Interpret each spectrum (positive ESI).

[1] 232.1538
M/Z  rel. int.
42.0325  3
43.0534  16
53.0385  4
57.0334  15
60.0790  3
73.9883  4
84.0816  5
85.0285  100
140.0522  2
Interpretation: Composition C11H22NO4+; not identified further. Likely class: Fatty Acyls. Estimated probability 1.00. tR 163 s.
Peak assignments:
- 85.0285 = C4H5O2+
- 57.0334 = C3H5O+
- 43.0534 = C3H7+

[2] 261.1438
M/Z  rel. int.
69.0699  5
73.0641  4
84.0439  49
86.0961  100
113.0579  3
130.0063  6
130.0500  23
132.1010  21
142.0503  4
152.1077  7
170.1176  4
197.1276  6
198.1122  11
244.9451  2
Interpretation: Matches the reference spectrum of gamma-Glutamylleucine. Formula C11H20N2O5, ion [M+H]+, structure C(=O)(O)C(N)CCC(=O)NC(CC(C)C)C(=O)O. Regioisomers cannot be ruled out by MS2. (Organic acids and derivatives / Carboxylic acids and derivatives). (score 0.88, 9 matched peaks). tR 163 s.
Peak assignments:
- 198.1122 = C10H16NO3+ (loss of CH5NO2)
- 197.1276 = C10H17N2O2+ (loss of CH2O2 + H2O)
- 170.1176 = C9H16NO2+ (loss of C2H5NO3)
- 142.0503 = C6H8NO3+
- 132.1010 = C6H14NO2+
- 130.0500 = C5H8NO3+
- 86.0961 = C5H12N+
- 84.0439 = C4H6NO+

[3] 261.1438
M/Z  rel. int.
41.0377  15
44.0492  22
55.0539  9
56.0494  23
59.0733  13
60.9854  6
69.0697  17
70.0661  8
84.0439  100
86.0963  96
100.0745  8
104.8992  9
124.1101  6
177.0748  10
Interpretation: C11H21N2O5+; most likely C11H20N2O5 as [M+H]+. No structure assigned. Likely class: Carboxylic acids and derivatives. Estimated probability 0.99. tR 163 s.
Ranked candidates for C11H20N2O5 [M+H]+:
- gamma-Glu-Ile, CCC(C)C(NC(=O)CCC(N)C(=O)O)C(=O)O 0.15
- glutamylisoleucine, CCC(C)C(NC(=O)C(N)CCC(=O)O)C(=O)O 0.10
- 2-[[(4S)-4-amino-4-carboxybutanoyl]amino]hexanoic acid, CCCCC(NC(=O)CCC(N)C(=O)O)C(=O)O 0.05
- gamma-Glutamylleucine, CC(C)CC(NC(=O)CCC(N)C(=O)O)C(=O)O 0.05
- other 0.65
Peak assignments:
- 177.0748 = C7H13O5+ (loss of C4H8N2)
- 100.0745 = C5H10NO+
- 86.0963 = C5H12N+
- 84.0439 = C4H6NO+
- 69.0697 = C5H9+
- 56.0494 = C3H6N+
- 55.0539 = C4H7+
- 44.0492 = C2H6N+
- 41.0377 = C3H5+

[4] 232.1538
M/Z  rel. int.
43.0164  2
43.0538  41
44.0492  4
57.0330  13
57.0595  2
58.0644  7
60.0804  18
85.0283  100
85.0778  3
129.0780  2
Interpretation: Composition C11H22NO4+; not identified further. Likely class: Fatty Acyls. Estimated probability 1.00. tR 164 s.
Peak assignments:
- 85.0283 = C4H5O2+
- 60.0804 = C3H10N+
- 58.0644 = C3H8N+
- 57.0330 = C3H5O+
- 44.0492 = C2H6N+
- 43.0538 = C3H7+

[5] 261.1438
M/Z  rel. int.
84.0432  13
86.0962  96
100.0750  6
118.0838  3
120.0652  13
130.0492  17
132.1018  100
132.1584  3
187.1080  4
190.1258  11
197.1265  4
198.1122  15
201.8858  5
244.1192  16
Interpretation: Neutral formula C11H20N2O5 ([M+H]+); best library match gamma-Glutamylleucine, SMILES CC(C)CC(NC(=O)CCC(N)C(=O)O)C(=O)O. Regioisomers cannot be ruled out by MS2. Class: Organic acids and derivatives / Carboxylic acids and derivatives. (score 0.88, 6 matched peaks). tR 164 s.
Peak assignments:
- 198.1122 = C10H16NO3+ (loss of CH5NO2)
- 132.1018 = C6H14NO2+
- 130.0492 = C5H8NO3+
- 86.0962 = C5H12N+
- 84.0432 = C4H6NO+

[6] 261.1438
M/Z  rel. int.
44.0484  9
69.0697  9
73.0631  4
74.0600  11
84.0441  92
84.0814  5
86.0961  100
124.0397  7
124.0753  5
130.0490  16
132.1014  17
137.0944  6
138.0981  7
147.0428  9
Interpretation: [M+H]+ of C11H20N2O5. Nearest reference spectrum gamma-Glutamylleucine, NC(CCC(=O)NC(CC(C)C)C(=O)O)C(=O)O; the fit is partial, so an isomer is as likely. Class: Carboxylic acids and derivatives. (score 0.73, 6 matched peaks). tR 164 s.
Peak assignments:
- 132.1014 = C6H14NO2+
- 130.0490 = C5H8NO3+
- 86.0961 = C5H12N+
- 84.0441 = C4H6NO+
- 69.0697 = C5H9+

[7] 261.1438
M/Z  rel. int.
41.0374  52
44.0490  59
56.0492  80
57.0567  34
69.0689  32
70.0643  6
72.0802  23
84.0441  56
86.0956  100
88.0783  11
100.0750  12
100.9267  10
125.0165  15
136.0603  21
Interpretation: C11H21N2O5+; most likely C11H20N2O5 as [M+H]+. No structure assigned. Likely class: Carboxylic acids and derivatives. Estimated probability 0.97. tR 164 s.
Ranked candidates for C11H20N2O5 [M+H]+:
- Isoleucylglutamate, CCC(C)C(N)C(=O)NC(CCC(=O)O)C(=O)O 0.22
- gamma-Glu-Ile, CCC(C)C(NC(=O)CCC(N)C(=O)O)C(=O)O 0.11
- glutamylisoleucine, CCC(C)C(NC(=O)C(N)CCC(=O)O)C(=O)O 0.06
- other 0.61
Peak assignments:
- 136.0603 = C4H10NO4+
- 100.0750 = C5H10NO+
- 86.0956 = C5H12N+
- 84.0441 = C4H6NO+
- 72.0802 = C4H10N+
- 70.0643 = C4H8N+
- 69.0689 = C5H9+
- 56.0492 = C3H6N+
- 44.0490 = C2H6N+

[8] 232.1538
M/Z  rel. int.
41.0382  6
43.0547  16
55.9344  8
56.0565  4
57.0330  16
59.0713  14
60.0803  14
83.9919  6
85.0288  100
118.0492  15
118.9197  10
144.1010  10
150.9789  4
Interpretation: Composition C11H22NO4+; not identified further. Likely class: Fatty Acyls. Estimated probability 1.00. tR 167 s.
Peak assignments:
- 144.1010 = C7H14NO2+ (loss of C4H8O2)
- 118.0492 = C4H8NO3+
- 85.0288 = C4H5O2+
- 60.0803 = C3H10N+
- 57.0330 = C3H5O+
- 43.0547 = C3H7+
- 41.0382 = C3H5+

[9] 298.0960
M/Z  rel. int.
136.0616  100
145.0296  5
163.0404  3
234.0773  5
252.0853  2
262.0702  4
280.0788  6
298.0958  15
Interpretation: 5'-methylthioadenosine, CSCC1OC(n2cnc3c(N)ncnc32)C(O)C1O; C11H15N5O3S, [M+H]+. No standard was run. Likely class: 5'-deoxyribonucleosides. Estimated probability 0.94. tR 169 s.
Ranked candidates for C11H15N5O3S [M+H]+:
- 5'-methylthioadenosine, CSCC1OC(n2cnc3c(N)ncnc32)C(O)C1O 0.94
- other 0.06
Peak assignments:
- 298.0958 = C11H16N5O3S+ precursor
- 136.0616 = C5H6N5+ protonated adenine

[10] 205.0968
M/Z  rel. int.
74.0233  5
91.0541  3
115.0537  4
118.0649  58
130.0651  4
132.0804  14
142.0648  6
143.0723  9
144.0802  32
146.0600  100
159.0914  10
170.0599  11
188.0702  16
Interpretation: Neutral formula C11H12N2O2 ([M+H]+); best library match Tryptophan, SMILES NC(Cc1c[nH]c2ccccc12)C(=O)O. Compound class: Organoheterocyclic compounds > Indoles and derivatives. tR 169 s.
Peak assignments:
- 188.0702 = C11H10NO2+ (loss of NH3)
- 170.0599 = C11H8NO+ (loss of H2O + NH3)
- 159.0914 = C10H11N2+ tryptophan immonium
- 146.0600 = C9H8NO+ (loss of C2H5NO)
- 144.0802 = C10H10N+ (loss of CH3NO2)
- 142.0648 = C10H8N+ (loss of CH5NO2)
- 132.0804 = C9H10N+ from *Cc1c[nH]c2ccccc12
- 130.0651 = C9H8N+ indolylmethyl (quinolinium)
- 118.0649 = C8H8N+ from *c1c[nH]c2ccccc12
- 115.0537 = C9H7+ (loss of C2H6N2O2)
- 91.0541 = C7H7+
- 74.0233 = C2H4NO2+

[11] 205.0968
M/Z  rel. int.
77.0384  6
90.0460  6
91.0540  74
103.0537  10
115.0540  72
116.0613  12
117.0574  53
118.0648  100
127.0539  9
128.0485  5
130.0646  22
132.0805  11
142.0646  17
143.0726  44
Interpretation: Putatively Tryptophan (C11H12N2O2, [M+H]+): NC(Cc1c[nH]c2ccccc12)C(=O)O. (Organoheterocyclic compounds / Indoles and derivatives). tR 169 s.
Peak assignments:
- 143.0726 = C10H9N+•
- 142.0646 = C10H8N+ (loss of CH5NO2)
- 132.0805 = C9H10N+ from *Cc1c[nH]c2ccccc12
- 130.0646 = C9H8N+ indolylmethyl (quinolinium)
- 128.0485 = C9H6N+ (loss of C2H7NO2)
- 127.0539 = C10H7+ (loss of CH6N2O2)
- 118.0648 = C8H8N+ from *c1c[nH]c2ccccc12
- 117.0574 = C8H7N+•
- 116.0613 = C9H8+•
- 115.0540 = C9H7+ (loss of C2H6N2O2)
- 103.0537 = C8H7+
- 91.0540 = C7H7+

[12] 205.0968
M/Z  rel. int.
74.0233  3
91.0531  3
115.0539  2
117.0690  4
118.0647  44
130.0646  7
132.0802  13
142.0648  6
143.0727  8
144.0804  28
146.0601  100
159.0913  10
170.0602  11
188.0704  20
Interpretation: Putatively Tryptophan (C11H12N2O2, [M+H]+): NC(Cc1c[nH]c2ccccc12)C(=O)O. Belongs to Organoheterocyclic compounds / Indoles and derivatives. tR 170 s.
Peak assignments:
- 188.0704 = C11H10NO2+ (loss of NH3)
- 170.0602 = C11H8NO+ (loss of H2O + NH3)
- 159.0913 = C10H11N2+ tryptophan immonium
- 146.0601 = C9H8NO+ (loss of C2H5NO)
- 144.0804 = C10H10N+ (loss of CH3NO2)
- 142.0648 = C10H8N+ (loss of CH5NO2)
- 132.0802 = C9H10N+ from *Cc1c[nH]c2ccccc12
- 130.0646 = C9H8N+ indolylmethyl (quinolinium)
- 118.0647 = C8H8N+ from *c1c[nH]c2ccccc12
- 117.0690 = C9H9+ (loss of C2H4N2O2)
- 115.0539 = C9H7+ (loss of C2H6N2O2)
- 91.0531 = C7H7+
- 74.0233 = C2H4NO2+

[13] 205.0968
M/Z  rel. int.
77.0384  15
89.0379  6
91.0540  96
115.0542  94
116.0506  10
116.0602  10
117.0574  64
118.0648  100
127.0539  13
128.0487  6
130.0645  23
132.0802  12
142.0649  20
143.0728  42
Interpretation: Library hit: Tryptophan; C11H12N2O2; [M+H]+; NC(Cc1c[nH]c2ccccc12)C(=O)O. (Indoles and derivatives). tR 171 s.
Peak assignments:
- 143.0728 = C10H9N+•
- 142.0649 = C10H8N+ (loss of CH5NO2)
- 132.0802 = C9H10N+ from *Cc1c[nH]c2ccccc12
- 130.0645 = C9H8N+ indolylmethyl (quinolinium)
- 128.0487 = C9H6N+ (loss of C2H7NO2)
- 127.0539 = C10H7+ (loss of CH6N2O2)
- 118.0648 = C8H8N+ from *c1c[nH]c2ccccc12
- 117.0574 = C8H7N+•
- 115.0542 = C9H7+ (loss of C2H6N2O2)
- 91.0540 = C7H7+
- 89.0379 = C7H5+
- 77.0384 = C6H5+ phenyl

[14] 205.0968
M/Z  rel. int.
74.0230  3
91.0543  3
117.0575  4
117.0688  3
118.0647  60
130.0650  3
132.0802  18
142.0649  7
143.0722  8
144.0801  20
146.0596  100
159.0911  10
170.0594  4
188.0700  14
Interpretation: Putatively Tryptophan (C11H12N2O2, [M+H]+): c12ccccc1[nH]cc2CC(N)C(=O)O. Belongs to Organoheterocyclic compounds / Indoles and derivatives. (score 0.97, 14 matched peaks). tR 172 s.
Peak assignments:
- 188.0700 = C11H10NO2+ (loss of NH3)
- 170.0594 = C11H8NO+ (loss of H2O + NH3)
- 159.0911 = C10H11N2+ tryptophan immonium
- 146.0596 = C9H8NO+ (loss of C2H5NO)
- 144.0801 = C10H10N+ (loss of CH3NO2)
- 142.0649 = C10H8N+ (loss of CH5NO2)
- 132.0802 = C9H10N+ from *Cc1c[nH]c2ccccc12
- 130.0650 = C9H8N+ indolylmethyl (quinolinium)
- 118.0647 = C8H8N+ from *c1c[nH]c2ccccc12
- 117.0688 = C9H9+ (loss of C2H4N2O2)
- 91.0543 = C7H7+
- 74.0230 = C2H4NO2+

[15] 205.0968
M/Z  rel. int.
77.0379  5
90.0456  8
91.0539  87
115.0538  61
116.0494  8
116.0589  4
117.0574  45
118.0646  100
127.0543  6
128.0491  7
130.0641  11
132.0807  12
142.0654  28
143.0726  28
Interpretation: [M+H]+, C11H12N2O2, NC(Cc1c[nH]c2ccccc12)C(=O)O, Tryptophan [level 2]. Compound class: Indoles and derivatives. tR 172 s.
Peak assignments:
- 143.0726 = C10H9N+•
- 142.0654 = C10H8N+ (loss of CH5NO2)
- 132.0807 = C9H10N+ from *Cc1c[nH]c2ccccc12
- 130.0641 = C9H8N+ indolylmethyl (quinolinium)
- 128.0491 = C9H6N+ (loss of C2H7NO2)
- 127.0543 = C10H7+ (loss of CH6N2O2)
- 118.0646 = C8H8N+ from *c1c[nH]c2ccccc12
- 117.0574 = C8H7N+•
- 116.0494 = C8H6N+ from *c1c[nH]c2ccccc12
- 115.0538 = C9H7+ (loss of C2H6N2O2)
- 91.0539 = C7H7+

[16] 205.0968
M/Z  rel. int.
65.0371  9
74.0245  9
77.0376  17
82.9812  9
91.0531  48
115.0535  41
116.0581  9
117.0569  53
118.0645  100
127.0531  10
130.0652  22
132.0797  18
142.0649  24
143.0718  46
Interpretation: C11H13N2O2+; most likely C11H12N2O2 as [M+H]+. No structure assigned. Estimated probability 0.95. tR 174 s.
Ranked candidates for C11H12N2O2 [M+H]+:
- Tryptophan, NC(Cc1c[nH]c2ccccc12)C(=O)O 0.30
- other 0.70
Peak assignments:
- 143.0718 = C10H9N+•
- 142.0649 = C10H8N+ (loss of CH5NO2)
- 132.0797 = C9H10N+ (loss of C2H3NO2)
- 130.0652 = C9H8N+ (loss of C2H5NO2)
- 127.0531 = C10H7+ (loss of CH6N2O2)
- 118.0645 = C8H8N+ (loss of C3H5NO2)
- 117.0569 = C8H7N+•
- 115.0535 = C9H7+ (loss of C2H6N2O2)
- 91.0531 = C7H7+
- 77.0376 = C6H5+
- 74.0245 = C2H4NO2+

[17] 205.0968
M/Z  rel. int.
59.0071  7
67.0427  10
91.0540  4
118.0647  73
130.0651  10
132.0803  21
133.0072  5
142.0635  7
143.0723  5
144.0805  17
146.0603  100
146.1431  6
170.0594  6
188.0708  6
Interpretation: [M+H]+, C11H12N2O2, c1cccc2[nH]cc(CC(N)C(=O)O)c12, Tryptophan [level 2]. Belongs to Organoheterocyclic compounds / Indoles and derivatives. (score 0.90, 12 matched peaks). tR 175 s.
Peak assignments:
- 188.0708 = C11H10NO2+ (loss of NH3)
- 170.0594 = C11H8NO+ (loss of H2O + NH3)
- 146.0603 = C9H8NO+ (loss of C2H5NO)
- 144.0805 = C10H10N+ (loss of CH3NO2)
- 132.0803 = C9H10N+ from *Cc1c[nH]c2ccccc12
- 130.0651 = C9H8N+ indolylmethyl (quinolinium)
- 118.0647 = C8H8N+ from *c1c[nH]c2ccccc12
- 91.0540 = C7H7+

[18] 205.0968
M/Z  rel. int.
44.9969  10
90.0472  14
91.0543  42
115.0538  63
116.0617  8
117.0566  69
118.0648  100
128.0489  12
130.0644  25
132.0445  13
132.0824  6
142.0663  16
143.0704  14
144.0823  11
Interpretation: C11H13N2O2+; most likely C11H12N2O2 as [M+H]+. No structure assigned. Estimated probability 0.96. tR 175 s.
Ranked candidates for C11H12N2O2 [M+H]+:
- Tryptophan, NC(Cc1c[nH]c2ccccc12)C(=O)O 0.30
- other 0.70
Peak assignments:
- 132.0445 = C8H6NO+ (loss of C3H7NO)
- 130.0644 = C9H8N+ (loss of C2H5NO2)
- 128.0489 = C9H6N+ (loss of C2H7NO2)
- 118.0648 = C8H8N+ (loss of C3H5NO2)
- 117.0566 = C8H7N+•
- 115.0538 = C9H7+ (loss of C2H6N2O2)
- 91.0543 = C7H7+
- 90.0472 = C7H6+•
- 44.9969 = CHO2+

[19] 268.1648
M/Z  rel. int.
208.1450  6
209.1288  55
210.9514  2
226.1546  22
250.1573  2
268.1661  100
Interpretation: C13H22N3O3+; most likely C13H21N3O3 as [M+H]+. No structure assigned. Likely class: Carboxylic acids and derivatives. Estimated probability 0.93. tR 176 s.
Ranked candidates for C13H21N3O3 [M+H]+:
- CC(=O)NCCCCC1NC(=O)C2CCCN2C1=O (in silico) 0.21
- other 0.79
Peak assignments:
- 268.1661 = C13H22N3O3+ precursor
- 226.1546 = C11H20N3O2+ (loss of C2H2O)
- 209.1288 = C11H17N2O2+ (loss of C2H5NO)

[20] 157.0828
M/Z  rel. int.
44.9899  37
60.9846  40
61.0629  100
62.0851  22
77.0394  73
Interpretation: Unknown. tR 178 s.

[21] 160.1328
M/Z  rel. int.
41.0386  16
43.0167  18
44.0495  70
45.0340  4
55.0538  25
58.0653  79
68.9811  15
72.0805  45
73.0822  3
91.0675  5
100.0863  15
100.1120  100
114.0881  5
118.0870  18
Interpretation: Composition C8H18NO2+; not identified further. Estimated probability 0.99. tR 180 s.
Peak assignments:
- 100.1120 = C6H14N+ (loss of C2H4O2)
- 72.0805 = C4H10N+ (loss of C4H8O2)
- 58.0653 = C3H8N+
- 55.0538 = C4H7+
- 44.0495 = C2H6N+
- 41.0386 = C3H5+

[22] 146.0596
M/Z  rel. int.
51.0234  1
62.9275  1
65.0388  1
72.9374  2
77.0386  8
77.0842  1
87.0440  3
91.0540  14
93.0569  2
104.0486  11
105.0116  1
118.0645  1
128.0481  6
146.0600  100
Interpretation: Composition C9H8NO+; not identified further. Likely class: Quinolines and derivatives. Estimated probability 1.00. tR 181 s.
Peak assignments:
- 146.0600 = C9H8NO+ precursor
- 118.0645 = C8H8N+ (loss of CO)
- 104.0486 = C7H6N+ (loss of C2H2O)
- 91.0540 = C7H7+ (loss of C2HNO)
- 77.0386 = C6H5+ (loss of C3H3NO)
- 65.0388 = C5H5+ (loss of C4H3NO)
- 51.0234 = C4H3+ (loss of C5H5NO)

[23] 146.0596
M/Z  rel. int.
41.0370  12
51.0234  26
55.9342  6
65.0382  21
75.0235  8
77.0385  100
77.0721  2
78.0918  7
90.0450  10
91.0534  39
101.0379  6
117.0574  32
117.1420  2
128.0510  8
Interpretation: Composition C9H8NO+; not identified further. Likely class: Quinolines and derivatives. Estimated probability 1.00. tR 184 s.
Peak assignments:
- 117.0574 = C8H7N+•
- 101.0379 = C8H5+ (loss of CH3NO)
- 91.0534 = C7H7+ (loss of C2HNO)
- 77.0385 = C6H5+ (loss of C3H3NO)
- 65.0382 = C5H5+ (loss of C4H3NO)
- 51.0234 = C4H3+ (loss of C5H5NO)

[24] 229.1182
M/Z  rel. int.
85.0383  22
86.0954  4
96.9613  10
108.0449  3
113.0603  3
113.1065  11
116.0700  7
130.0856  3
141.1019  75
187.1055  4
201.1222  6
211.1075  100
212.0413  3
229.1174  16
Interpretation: C10H17N2O4+; most likely C10H16N2O4 as [M+H]+. No structure assigned. Likely class: Carboxylic acids and derivatives. Estimated probability 0.97. tR 184 s.
Ranked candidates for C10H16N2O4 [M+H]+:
- CC(C)CC1NC(=O)C(CC(=O)O)NC1=O 0.21
- 2-(5-butan-2-yl-3,6-dioxopiperazin-2-yl)acetic acid, CCC(C)C1NC(=O)C(CC(=O)O)NC1=O (in silico) 0.04
- other 0.75
Peak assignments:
- 229.1174 = C10H17N2O4+ precursor
- 211.1075 = C10H15N2O3+ (loss of H2O)
- 201.1222 = C9H17N2O3+ (loss of CO)
- 141.1019 = C7H13N2O+ (loss of C3H4O3)
- 116.0700 = C5H10NO2+
- 113.1065 = C6H13N2+

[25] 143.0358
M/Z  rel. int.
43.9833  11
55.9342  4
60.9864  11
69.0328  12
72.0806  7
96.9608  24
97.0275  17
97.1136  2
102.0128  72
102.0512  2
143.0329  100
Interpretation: Unassigned. tR 191 s.

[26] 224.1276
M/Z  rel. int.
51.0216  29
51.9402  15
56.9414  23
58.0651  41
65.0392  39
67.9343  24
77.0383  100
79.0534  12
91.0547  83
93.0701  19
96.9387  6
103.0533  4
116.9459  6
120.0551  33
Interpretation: Composition C12H18NO3+; not identified further. Estimated probability 1.00. tR 192 s.
Peak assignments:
- 93.0701 = C7H9+
- 91.0547 = C7H7+
- 79.0534 = C6H7+
- 77.0383 = C6H5+
- 65.0392 = C5H5+
- 58.0651 = C3H8N+

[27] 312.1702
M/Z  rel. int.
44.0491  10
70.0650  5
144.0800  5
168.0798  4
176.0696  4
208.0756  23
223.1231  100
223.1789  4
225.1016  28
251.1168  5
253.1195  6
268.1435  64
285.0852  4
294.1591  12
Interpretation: Composition C18H22N3O2+; not identified further. Likely class: Ergoline and derivatives. Estimated probability 1.00. tR 195 s.
Peak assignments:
- 294.1591 = C18H20N3O+ (loss of H2O)
- 268.1435 = C16H18N3O+ (loss of C2H4O)
- 251.1168 = C16H15N2O+ (loss of C2H7NO)
- 225.1016 = C14H13N2O+ (loss of C4H9NO)
- 223.1231 = C15H15N2+ (loss of C3H7NO2)
- 208.0756 = C14H10NO+
- 176.0696 = C10H10NO2+
- 168.0798 = C12H10N+
- 144.0800 = C10H10N+
- 70.0650 = C4H8N+
- 44.0491 = C2H6N+

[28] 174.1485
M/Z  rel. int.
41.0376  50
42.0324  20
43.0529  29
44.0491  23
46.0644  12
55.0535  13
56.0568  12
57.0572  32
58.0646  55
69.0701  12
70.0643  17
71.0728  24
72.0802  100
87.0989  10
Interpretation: C9H20NO2+; most likely C9H19NO2 as [M+H]+. No structure assigned. Estimated probability 0.94. tR 198 s.
Ranked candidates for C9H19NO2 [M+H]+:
- 3-(dimethylamino)-5-methylhexanoic acid, CC(C)CC(CC(=O)O)N(C)C 0.07
- methyl (2S)-2-(dimethylamino)-4-methylpentanoate, COC(=O)C(CC(C)C)N(C)C 0.03
- other 0.90
Peak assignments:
- 72.0802 = C4H10N+
- 70.0643 = C4H8N+
- 69.0701 = C5H9+
- 58.0646 = C3H8N+
- 55.0535 = C4H7+
- 46.0644 = C2H8N+
- 44.0491 = C2H6N+
- 41.0376 = C3H5+

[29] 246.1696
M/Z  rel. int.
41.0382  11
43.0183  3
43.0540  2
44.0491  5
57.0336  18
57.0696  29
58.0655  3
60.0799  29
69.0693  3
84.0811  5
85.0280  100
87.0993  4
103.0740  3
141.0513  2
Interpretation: Composition C12H24NO4+; not identified further. Likely class: Fatty Acyls. Estimated probability 1.00. tR 199 s.
Peak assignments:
- 85.0280 = C4H5O2+
- 84.0811 = C5H10N+
- 60.0799 = C3H10N+
- 57.0696 = C4H9+
- 57.0336 = C3H5O+
- 44.0491 = C2H6N+
- 41.0382 = C3H5+

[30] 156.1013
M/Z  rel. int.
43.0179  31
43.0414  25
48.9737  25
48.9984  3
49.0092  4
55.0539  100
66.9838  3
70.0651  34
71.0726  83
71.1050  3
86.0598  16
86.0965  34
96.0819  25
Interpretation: Composition C8H14NO2+; not identified further. Estimated probability 0.96. tR 202 s.
Ranked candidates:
- 2-[acetyl(methyl)amino]-3-methylbutanoic acid, CC(=O)N(C)C(C(=O)O)C(C)C as [M+H-H2O]+ 0.30
- 3-methyl-2-methylidene-4-propan-2-yl-1,3-oxazolidin-5-one, C=C1OC(=O)C(C(C)C)N1C as [M+H]+ 0.03
- other 0.67
Peak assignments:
- 86.0965 = C5H12N+ (loss of C3H2O2)
- 86.0598 = C4H8NO+ (loss of C4H6O)
- 70.0651 = C4H8N+ (loss of C4H6O2)
- 55.0539 = C4H7+
- 43.0179 = C2H3O+

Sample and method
Organism: Aspergillus section Flavi
MS platform: Agilent Quadrupole Time-of-Flight LC/MS
Preparation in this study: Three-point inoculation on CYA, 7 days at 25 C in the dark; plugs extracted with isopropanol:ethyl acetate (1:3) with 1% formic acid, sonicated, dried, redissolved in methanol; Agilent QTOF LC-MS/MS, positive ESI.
Sample metadata: material: agar culture plugs; medium: Czapek yeast agar (CYA); extract: isopropanol:ethyl acetate (1:3) with 1% formic acid; time: 7 days
Study: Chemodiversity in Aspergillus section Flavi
